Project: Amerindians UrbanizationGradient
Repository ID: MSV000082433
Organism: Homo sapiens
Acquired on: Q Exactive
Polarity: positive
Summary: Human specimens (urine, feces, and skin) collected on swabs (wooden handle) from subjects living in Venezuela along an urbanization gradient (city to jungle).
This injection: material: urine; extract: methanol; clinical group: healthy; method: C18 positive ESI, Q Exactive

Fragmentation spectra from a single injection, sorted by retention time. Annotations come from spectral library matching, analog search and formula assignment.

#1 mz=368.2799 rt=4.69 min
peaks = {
    60.081: (152, "C3H10N+"),
    69.070: 30,
    81.070: (44, "C6H9+"),
    85.029: (999, "C4H5O2+"),
    95.086: 33,
    109.101: (41, "C8H13+"),
    123.117: 32,
    133.101: 34,
    144.102: 37,
    189.164: (60, "C14H21+"),
    368.280: (465, "C21H38NO4+ precursor")
}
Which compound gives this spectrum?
Level 3: CAR 14:2 | C21H37NO4 | [M+H]+. Double-bond position and branching are not determined.

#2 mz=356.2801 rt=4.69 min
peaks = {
    60.081: (115, "C3H10N+"),
    69.070: 31,
    83.086: (45, "C6H11+"),
    85.029: (999, "C4H5O2+"),
    97.101: (75, "C7H13+"),
    99.044: (45, "C5H7O2+"),
    297.206: (89, "C17H29O4+"),
    356.280: (539, "C20H38NO4+ precursor")
}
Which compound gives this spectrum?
Lipid: CAR 13:1 (C20H37NO4, [M+H]+). The chain is known only by its carbons and double bonds.

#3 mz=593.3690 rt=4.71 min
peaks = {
    69.070: (73, "C5H9+"),
    81.070: (85, "C6H9+"),
    85.029: (69, "C4H5O2+"),
    95.086: (97, "C7H11+"),
    97.065: (288, "C6H9O+"),
    109.065: (54, "C7H9O+"),
    109.101: (88, "C8H13+"),
    119.086: 37,
    121.065: 35,
    121.101: (49, "C9H13+"),
    123.117: 35,
    133.102: 34,
    135.117: (53, "C10H15+"),
    141.018: (278, "C6H5O4+"),
    145.101: (43, "C11H13+"),
    147.117: (54, "C11H15+"),
    149.097: (52, "C10H13O+"),
    159.116: (51, "C12H15+"),
    161.133: (41, "C12H17+"),
    163.112: 38,
    173.133: (45, "C13H17+"),
    175.112: 35,
    177.127: (210, "C12H17O+"),
    180.103: 37,
    223.206: (42, "C15H27O+"),
    229.159: (47, "C16H21O+"),
    253.195: (44, "C19H25+"),
    269.190: 38,
    271.207: (52, "C19H27O+"),
    363.306: 38,
    381.315: (356, "C27H41O+"),
    399.326: (664, "C27H43O2+"),
    400.331: 54,
    417.337: (999, "C27H45O3+"),
    418.339: 60,
    557.350: 37
}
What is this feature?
Ion C33H53O9+, likely [M+H]+ of C33H52O9; structure open. Class: Steroids and steroid derivatives. Confidence 0.97.

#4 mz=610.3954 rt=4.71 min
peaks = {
    69.071: 31,
    81.070: (60, "C6H9+"),
    85.029: (61, "C4H5O2+"),
    97.065: (201, "C6H9O+"),
    109.101: (76, "C8H13+"),
    121.102: (53, "C9H13+"),
    141.018: (188, "C6H5O4+"),
    177.128: (119, "C12H17O+"),
    180.102: (68, "C10H14NO2+"),
    194.117: (101, "C11H16NO2+"),
    253.196: (58, "C19H25+"),
    271.206: (65, "C19H27O+"),
    381.316: (227, "C27H41O+"),
    399.326: (496, "C27H43O2+"),
    400.329: 49,
    417.337: (999, "C27H45O3+"),
    418.340: 73,
    557.349: (52, "C33H49O7+")
}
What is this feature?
Ion C33H56NO9+, likely [M+NH4]+ of C33H52O9; structure open. Class: Steroids and steroid derivatives. Confidence 0.94.

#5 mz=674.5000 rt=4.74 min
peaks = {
    57.034: (78, "C3H5O+"),
    59.050: (999, "C3H7O+"),
    115.075: (40, "C6H11O2+"),
    117.091: (373, "C6H13O2+"),
    175.133: (121, "C9H19O3+"),
    233.174: (55, "C12H25O4+")
}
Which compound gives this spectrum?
Best structure, with high confidence: PPG (11), CC(O)COC(C)COC(C)COC(C)COC(C)COC(C)COC(C)COC(C)COC(C)COC(C)COC(C)CO (C33H68O12, [M+NH4]+). Class: Organooxygen compounds. Confidence 0.94.
Structure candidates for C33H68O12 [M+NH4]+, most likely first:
- PPG (11), CC(O)COC(C)COC(C)COC(C)COC(C)COC(C)COC(C)COC(C)COC(C)COC(C)COC(C)CO 94%
- something else 6%

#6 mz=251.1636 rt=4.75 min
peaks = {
    69.070: (128, "C5H9+"),
    79.054: (76, "C6H7+"),
    81.070: (103, "C6H9+"),
    91.054: (101, "C7H7+"),
    93.070: (170, "C7H9+"),
    95.086: (80, "C7H11+"),
    105.070: (131, "C8H9+"),
    107.086: (169, "C8H11+"),
    109.065: (73, "C7H9O+"),
    117.070: (163, "C9H9+"),
    119.086: (86, "C9H11+"),
    121.065: (130, "C8H9O+"),
    123.080: (100, "C8H11O+"),
    131.086: (122, "C10H11+"),
    133.101: (102, "C10H13+"),
    135.080: (391, "C9H11O+"),
    145.101: (79, "C11H13+"),
    149.096: (120, "C10H13O+"),
    149.133: (114, "C11H17+"),
    151.076: (148, "C9H11O2+"),
    157.101: (88, "C12H13+"),
    159.117: (359, "C12H15+"),
    161.097: (75, "C11H13O+"),
    163.075: (253, "C10H11O2+"),
    173.133: (146, "C13H17+"),
    177.091: (125, "C11H13O2+"),
    177.127: (326, "C12H17O+"),
    183.101: (83, "C10H15O3+"),
    183.117: (252, "C14H15+"),
    191.143: (117, "C13H19O+"),
    195.101: (211, "C11H15O3+"),
    201.127: (280, "C14H17O+"),
    209.117: (558, "C12H17O3+"),
    219.138: (165, "C14H19O2+"),
    233.154: (118, "C15H21O2+"),
    251.164: (999, "C15H23O3+ precursor")
}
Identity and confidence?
Ion C15H23O3+, likely [M+H]+ of C15H22O3; structure open. Confidence 0.85.

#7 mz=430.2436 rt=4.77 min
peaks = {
    57.070: (45, "C4H9+"),
    69.070: (120, "C5H9+"),
    81.070: (582, "C6H9+"),
    83.049: 34,
    83.086: (63, "C6H11+"),
    85.028: (44, "C4H5O2+"),
    93.070: (67, "C7H9+"),
    95.086: (565, "C7H11+"),
    97.101: (65, "C7H13+"),
    107.085: (155, "C8H11+"),
    109.101: (552, "C8H13+"),
    121.101: (328, "C9H13+"),
    123.081: 38,
    123.117: (157, "C9H15+"),
    127.112: (44, "C8H15O+"),
    133.101: (58, "C10H13+"),
    135.117: (362, "C10H15+"),
    137.096: (104, "C9H13O+"),
    137.133: (506, "C10H17+"),
    141.019: 35,
    145.102: (63, "C11H13+"),
    147.117: (41, "C11H15+"),
    149.132: (46, "C11H17+"),
    155.107: (173, "C9H15O2+"),
    177.164: (56, "C13H21+"),
    181.122: (54, "C11H17O2+"),
    185.133: 35,
    191.179: (999, "C14H23+"),
    192.183: 39,
    194.950: 40,
    201.164: (170, "C15H21+"),
    219.174: (381, "C15H23O+"),
    237.184: (42, "C15H25O2+"),
    337.216: 41,
    365.981: 70,
    393.278: 38
}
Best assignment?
Ion C21H36NO8+, likely [M+NH4]+ of C21H32O8; structure open. Confidence 0.96.

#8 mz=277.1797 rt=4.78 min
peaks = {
    55.055: (110, "C4H7+"),
    81.070: (492, "C6H9+"),
    83.049: (383, "C5H7O+"),
    93.070: (199, "C7H9+"),
    95.086: (101, "C7H11+"),
    97.065: (95, "C6H9O+"),
    99.081: (159, "C6H11O+"),
    105.070: (99, "C8H9+"),
    107.086: (160, "C8H11+"),
    109.065: (470, "C7H9O+"),
    119.086: (493, "C9H11+"),
    121.065: (120, "C8H9O+"),
    121.101: (432, "C9H13+"),
    123.081: (109, "C8H11O+"),
    133.101: (304, "C10H13+"),
    135.080: (184, "C9H11O+"),
    137.096: (425, "C9H13O+"),
    141.091: (306, "C8H13O2+"),
    145.101: (100, "C11H13+"),
    147.081: (161, "C10H11O+"),
    147.117: (79, "C11H15+"),
    149.096: (999, "C10H13O+"),
    157.101: (99, "C12H13+"),
    159.117: (111, "C12H15+"),
    161.096: (391, "C11H13O+"),
    161.133: (141, "C12H17+"),
    185.133: (318, "C14H17+"),
    189.091: (165, "C12H13O2+"),
    193.122: (247, "C12H17O2+"),
    199.148: (168, "C15H19+"),
    201.127: (149, "C14H17O+"),
    203.143: (396, "C14H19O+"),
    217.159: (130, "C15H21O+"),
    227.144: (215, "C16H19O+"),
    245.154: (251, "C16H21O2+"),
    277.180: (942, "C17H25O3+ precursor")
}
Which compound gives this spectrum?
The ion is C17H25O3+. Confidence 1.00.

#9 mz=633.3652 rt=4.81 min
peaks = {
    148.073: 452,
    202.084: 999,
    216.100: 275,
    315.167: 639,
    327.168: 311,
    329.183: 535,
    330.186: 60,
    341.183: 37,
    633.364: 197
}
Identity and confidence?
Unassigned.

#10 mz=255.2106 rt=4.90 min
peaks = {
    57.070: (31, "C4H9+"),
    67.055: (42, "C5H7+"),
    69.070: (41, "C5H9+"),
    71.086: (29, "C5H11+"),
    79.054: (28, "C6H7+"),
    81.070: (184, "C6H9+"),
    83.086: (49, "C6H11+"),
    89.060: 26,
    91.054: (32, "C7H7+"),
    93.070: (64, "C7H9+"),
    95.085: (113, "C7H11+"),
    97.065: 31,
    105.070: (49, "C8H9+"),
    107.086: (90, "C8H11+"),
    109.101: (88, "C8H13+"),
    119.086: (42, "C9H11+"),
    121.101: (81, "C9H13+"),
    123.117: (26, "C9H15+"),
    131.085: (54, "C10H11+"),
    133.101: (95, "C10H13+"),
    135.117: (66, "C10H15+"),
    145.101: (187, "C11H13+"),
    147.117: (289, "C11H15+"),
    149.132: (35, "C11H17+"),
    159.117: (386, "C12H15+"),
    160.120: 25,
    161.133: (83, "C12H17+"),
    173.133: (186, "C13H17+"),
    187.148: (23, "C14H19+"),
    195.101: 25,
    195.138: 24,
    199.148: (47, "C15H19+"),
    219.138: 27,
    237.148: 28,
    239.148: 24,
    255.211: (999, "C19H27+ precursor")
}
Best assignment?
The ion is C19H27+. Confidence 1.00.

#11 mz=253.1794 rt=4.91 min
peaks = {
    67.055: (354, "C5H7+"),
    79.054: (480, "C6H7+"),
    81.070: (920, "C6H9+"),
    83.086: (241, "C6H11+"),
    85.065: (386, "C5H9O+"),
    91.054: (328, "C7H7+"),
    93.070: (627, "C7H9+"),
    95.049: (320, "C6H7O+"),
    95.086: (780, "C7H11+"),
    97.065: (236, "C6H9O+"),
    105.070: (396, "C8H9+"),
    107.085: (330, "C8H11+"),
    109.101: (344, "C8H13+"),
    111.080: (294, "C7H11O+"),
    119.086: (700, "C9H11+"),
    121.101: (449, "C9H13+"),
    123.080: (460, "C8H11O+"),
    129.070: (320, "C10H9+"),
    133.101: (484, "C10H13+"),
    135.080: (250, "C9H11O+"),
    135.117: (360, "C10H15+"),
    137.096: (308, "C9H13O+"),
    139.075: (251, "C8H11O2+"),
    143.085: 566,
    145.101: 949,
    159.117: (274, "C12H15+"),
    161.133: (824, "C12H17+"),
    163.112: (507, "C11H15O+"),
    175.148: (438, "C13H19+"),
    179.143: (281, "C12H19O+"),
    185.132: (999, "C14H17+"),
    193.159: (413, "C13H21O+"),
    203.143: (542, "C14H19O+"),
    210.121: 277,
    221.154: (642, "C14H21O2+"),
    253.177: (402, "C15H25O3+ precursor")
}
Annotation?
Ion C15H25O3+, likely [M+H]+ of C15H24O3; structure open. Confidence 0.82.

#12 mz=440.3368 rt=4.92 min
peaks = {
    87.044: 46,
    107.085: 38,
    115.075: (58, "C6H11O2+"),
    145.101: 42,
    147.117: 33,
    159.117: (59, "C12H15+"),
    199.148: (59, "C15H19+"),
    209.133: (58, "C16H17+"),
    213.164: (75, "C16H21+"),
    227.143: 81,
    227.179: 49,
    241.195: (34, "C18H25+"),
    319.242: 94,
    337.252: (150, "C24H33O+"),
    369.279: (999, "C25H37O2+"),
    370.282: 109,
    387.289: (362, "C25H39O3+"),
    388.293: 39
}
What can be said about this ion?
C25H42O5, [M+NH4]+: Cholic Acid, Methyl Ester or an isomer (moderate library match). COC(=O)CCC(C)C1CCC2C3C(O)CC4CC(O)CCC4(C)C3CC(O)C12C

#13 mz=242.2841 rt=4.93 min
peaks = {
    57.070: (361, "C4H9+"),
    71.086: (305, "C5H11+"),
    85.101: (183, "C6H13+"),
    242.284: (999, "C16H36N+ precursor")
}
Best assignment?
The ion is C16H36N+. Confidence 1.00.

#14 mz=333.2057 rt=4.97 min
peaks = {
    93.070: 35,
    97.101: (80, "C7H13+"),
    109.101: (53, "C8H13+"),
    125.096: (40, "C8H13O+"),
    137.096: 38,
    149.096: (91, "C10H13O+"),
    165.091: (999, "C10H13O2+"),
    166.094: 37,
    177.091: (89, "C11H13O2+"),
    189.091: (78, "C12H13O2+"),
    191.107: (47, "C12H15O2+"),
    203.107: (187, "C13H15O2+"),
    205.122: (86, "C13H17O2+"),
    255.174: 32,
    273.148: (80, "C17H21O3+"),
    273.184: (47, "C18H25O2+"),
    283.169: (108, "C19H23O2+"),
    301.179: (183, "C19H25O3+"),
    333.205: (71, "C20H29O4+ precursor")
}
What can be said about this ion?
Ion C20H29O4+, likely [M+H]+ of C20H28O4; structure open. Confidence 0.96.

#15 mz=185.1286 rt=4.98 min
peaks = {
    83.086: (69, "C6H11+"),
    84.960: 30,
    98.060: (58, "C5H8NO+"),
    100.076: (64, "C5H10NO+"),
    109.065: (88, "C7H9O+"),
    117.980: 37,
    125.107: (244, "C7H13N2+"),
    126.091: (999, "C7H12NO+"),
    143.118: (135, "C7H15N2O+"),
    185.129: (194, "C9H17N2O2+ precursor")
}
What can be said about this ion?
The ion is C9H17N2O2+. Confidence 1.00.

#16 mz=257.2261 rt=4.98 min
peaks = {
    55.055: (27, "C4H7+"),
    57.070: 13,
    67.055: (75, "C5H7+"),
    69.070: (31, "C5H9+"),
    79.054: (54, "C6H7+"),
    81.070: (275, "C6H9+"),
    83.086: (100, "C6H11+"),
    91.054: (52, "C7H7+"),
    93.070: (390, "C7H9+"),
    94.073: 13,
    95.049: 13,
    95.086: (280, "C7H11+"),
    96.089: 12,
    97.101: (17, "C7H13+"),
    105.070: (92, "C8H9+"),
    107.086: (254, "C8H11+"),
    109.101: (175, "C8H13+"),
    119.086: (68, "C9H11+"),
    121.101: (196, "C9H13+"),
    123.117: (59, "C9H15+"),
    133.101: (94, "C10H13+"),
    135.117: (212, "C10H15+"),
    145.101: 13,
    147.117: (286, "C11H15+"),
    148.120: 19,
    149.133: (189, "C11H17+"),
    161.133: (313, "C12H17+"),
    162.136: 17,
    163.148: (144, "C12H19+"),
    173.133: (19, "C13H17+"),
    175.148: (250, "C13H19+"),
    177.164: (37, "C13H21+"),
    187.148: (30, "C14H19+"),
    189.164: (39, "C14H21+"),
    201.164: (107, "C15H21+"),
    257.226: (999, "C19H29+ precursor")
}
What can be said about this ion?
The ion is C19H29+. Class: Steroids and steroid derivatives. Confidence 1.00.
Structure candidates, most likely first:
- Androstane-3,17-diol, CC12CCC3C(CCC4CC(O)CCC43C)C1CCC2O as [M+H-2H2O]+ 8%
- CC12CCCC1C1CC=C3CC(O)CCC3(C)C1CC2 as [M+H-H2O]+ 8%
- CC12CCCC=C1CCC1C2CCC2(C)C(O)CCC12 as [M+H-H2O]+ 8%
- something else 76%

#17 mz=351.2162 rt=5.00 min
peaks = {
    55.055: 32,
    81.070: (111, "C6H9+"),
    95.086: (170, "C7H11+"),
    97.101: (114, "C7H13+"),
    105.070: 31,
    107.086: (122, "C8H11+"),
    109.102: (110, "C8H13+"),
    121.101: (43, "C9H13+"),
    123.081: 35,
    123.117: (156, "C9H15+"),
    131.085: 39,
    133.101: (50, "C10H13+"),
    137.097: (58, "C9H13O+"),
    139.075: 36,
    149.096: (49, "C10H13O+"),
    151.112: (44, "C10H15O+"),
    164.083: (114, "C10H12O2+•"),
    165.091: (999, "C10H13O2+"),
    177.091: (104, "C11H13O2+"),
    189.092: 34,
    191.106: (54, "C12H15O2+"),
    203.107: (109, "C13H15O2+"),
    205.123: (66, "C13H17O2+"),
    283.169: (66, "C19H23O2+"),
    291.194: 35,
    301.179: (282, "C19H25O3+"),
    333.207: (170, "C20H29O4+"),
    334.213: (194, "C20H30O4+•"),
    351.213: (232, "C20H31O5+ precursor")
}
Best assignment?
The ion is C20H31O5+. Confidence 1.00.

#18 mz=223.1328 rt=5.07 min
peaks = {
    56.965: 22,
    57.070: (46, "C4H9+"),
    79.054: 8,
    81.070: 9,
    85.065: (16, "C5H9O+"),
    93.070: 9,
    105.034: (13, "C7H5O+"),
    106.037: 13,
    107.049: 8,
    107.086: (12, "C8H11+"),
    113.964: 18,
    121.028: (20, "C7H5O2+"),
    123.044: (31, "C7H7O2+"),
    127.039: (16, "C6H7O3+"),
    131.974: 8,
    135.044: (251, "C8H7O2+"),
    137.060: (16, "C8H9O2+"),
    141.055: 9,
    141.959: 13,
    145.101: 10,
    148.064: 16,
    149.096: 8,
    153.055: (199, "C8H9O3+"),
    155.975: 11,
    157.070: 97,
    159.969: 17,
    163.076: 8,
    163.112: (18, "C11H15O+"),
    166.075: 39,
    167.070: (247, "C9H11O3+"),
    168.073: 8,
    191.107: (33, "C12H15O2+"),
    193.122: (24, "C12H17O2+"),
    200.972: 8,
    223.133: (999, "C13H19O3+ precursor")
}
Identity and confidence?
The ion is C13H19O3+. Confidence 0.99.
